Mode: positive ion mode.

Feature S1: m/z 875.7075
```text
[875.710:999] C55H96NaO6+ precursor
[621.485:49]
[620.473:39]
[619.470:116] C39H64NaO4+
[599.502:32]
[598.490:58]
[597.486:176]
[596.473:44]
[595.470:135]
[593.455:24]
[576.507:31]
[575.503:93]
[574.491:35]
[573.488:109] C37H65O4+
```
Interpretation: Likely formula C55H96O6 ([M+Na]+, ion C55H96NaO6+). Class: Glycerolipids. Observed at 1604 s.

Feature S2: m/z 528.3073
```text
[469.271:384] C25H42O6P+ (loss of C2H5NO)
[387.289:999] C25H39O3+ (loss of C2H8NO4P)
[356.295:155] C24H38NO+ (loss of C3H9O6P)
[216.063:43] C5H15NO6P+
[181.026:52] C5H10O5P+
[163.016:95] C5H8O4P+
[159.117:45] C12H15+
[133.101:42] C10H13+
[131.086:51] C10H11+
[125.000:48]
[121.101:48] C9H13+
[119.085:44] C9H11+
[95.085:48] C7H11+
[93.070:55] C7H9+
```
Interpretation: Fragments are those of a lysophosphatidylethanolamine. Mass fits LPE 22:5, C27H46NO7P, as [M+H]+. Observed at 423 s.

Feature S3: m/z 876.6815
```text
[816.664:77] C50H91NO5P+ (loss of C2H4O2)
[590.504:70]
[526.339:241]
[184.073:999] C5H15NO4P+
```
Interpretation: [M+H]+ of PC O-44:6, C52H94NO7P (rule-based lipid annotation). Only the total of carbons and double bonds is known. Observed at 1415 s.

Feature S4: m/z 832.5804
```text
[832.581:60] C46H84NNaO8P+ precursor
[773.508:208] C43H75NaO8P+ (loss of C3H9N)
[650.521:112]
[649.516:999]
[627.534:344]
[491.253:52] C25H41NaO6P+
[146.982:690] C2H5NaO4P+
```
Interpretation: Likely formula C46H84NO8P ([M+Na]+, ion C46H84NNaO8P+). Class: Glycerophospholipids. Observed at 1177 s.

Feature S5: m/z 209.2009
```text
[209.201:999] C13H25N2+ precursor
[182.190:70] C12H24N+ (loss of HCN)
[166.159:8] C11H20N+ (loss of C2H5N)
[153.139:16] C9H17N2+ (loss of C4H8)
[152.143:6] C10H18N+ (loss of C3H7N)
[139.123:49] C8H15N2+ (loss of C5H10)
[100.112:106] C6H14N+ (loss of C7H11N)
```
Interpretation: Likely formula C13H24N2 ([M+H]+, ion C13H25N2+). Observed at 1735 s.

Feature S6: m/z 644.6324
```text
[296.295:221] C19H38NO+
[278.284:999] C19H36N+
[266.284:125] C18H36N+
```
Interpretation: Ion formula C43H82NO2+; adduct and structure open. Class: Sphingolipids. Observed at 1471 s.

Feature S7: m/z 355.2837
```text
[355.284:307] C21H39O4+ precursor
[337.274:451] C21H37O3+ (loss of H2O)
[263.237:999] C18H31O+ (loss of C3H8O3)
[245.226:941] C18H29+ (loss of C3H10O4)
[175.148:151] C13H19+ (loss of C8H20O4)
[163.148:222] C12H19+ (loss of C9H20O4)
[161.132:178] C12H17+ (loss of C9H22O4)
[149.132:239] C11H17+
[135.117:234] C10H15+
[123.117:236] C9H15+
[121.101:292] C9H13+
[109.101:293] C8H13+
[97.101:167] C7H13+
[95.085:299] C7H11+
```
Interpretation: MG 18:2, C21H38O4, [M+H]+ (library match). Observed at 511 s.

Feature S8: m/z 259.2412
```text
[259.242:999] C19H31+ precursor
[203.180:47] C15H23+ (loss of C4H8)
[189.164:24] C14H21+ (loss of C5H10)
[175.148:33] C13H19+ (loss of C6H12)
[163.148:15] C12H19+ (loss of C7H12)
[161.132:44] C12H17+ (loss of C7H14)
[147.117:106] C11H15+ (loss of C8H16)
[133.101:56] C10H13+ (loss of C9H18)
[121.101:16] C9H13+ (loss of C10H18)
[119.085:24] C9H11+ (loss of C10H20)
[109.101:18] C8H13+ (loss of C11H18)
[107.085:17] C8H11+ (loss of C11H20)
[105.070:16] C8H9+ (loss of C11H22)
[95.085:21] C7H11+ (loss of C12H20)
```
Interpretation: Ion formula C19H31+; adduct and structure open. Observed at 1704 s.

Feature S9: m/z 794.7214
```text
[777.711:147]
[577.554:338] C38H73O3+
[551.497:120]
[549.513:717]
[523.463:518]
[521.493:999] C34H65O3+
[495.454:671]
```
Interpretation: Ion formula C49H96NO6+; adduct and structure open. Class: Glycerolipids. Observed at 1622 s.

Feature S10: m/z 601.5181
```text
[601.519:999] C39H69O4+ precursor
[289.253:73] C20H33O+
[239.237:94] C16H31O+
[163.148:160] C12H19+
[137.133:63] C10H17+
[135.117:102] C10H15+
[123.117:120] C9H15+
[121.101:169] C9H13+
[109.101:228] C8H13+
[107.085:163] C8H11+
[105.070:59] C8H9+
[97.101:93] C7H13+
[95.085:333] C7H11+
[93.070:183] C7H9+
```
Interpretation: Likely formula C39H70O5 ([M+H-H2O]+, ion C39H69O4+). Observed at 934 s.

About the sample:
Organism: Homo sapiens
Study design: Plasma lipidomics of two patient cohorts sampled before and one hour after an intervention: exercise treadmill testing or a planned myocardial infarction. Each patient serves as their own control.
Material: plasma
Method: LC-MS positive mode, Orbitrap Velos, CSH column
Extract: modified Folch chloroform/methanol
Title: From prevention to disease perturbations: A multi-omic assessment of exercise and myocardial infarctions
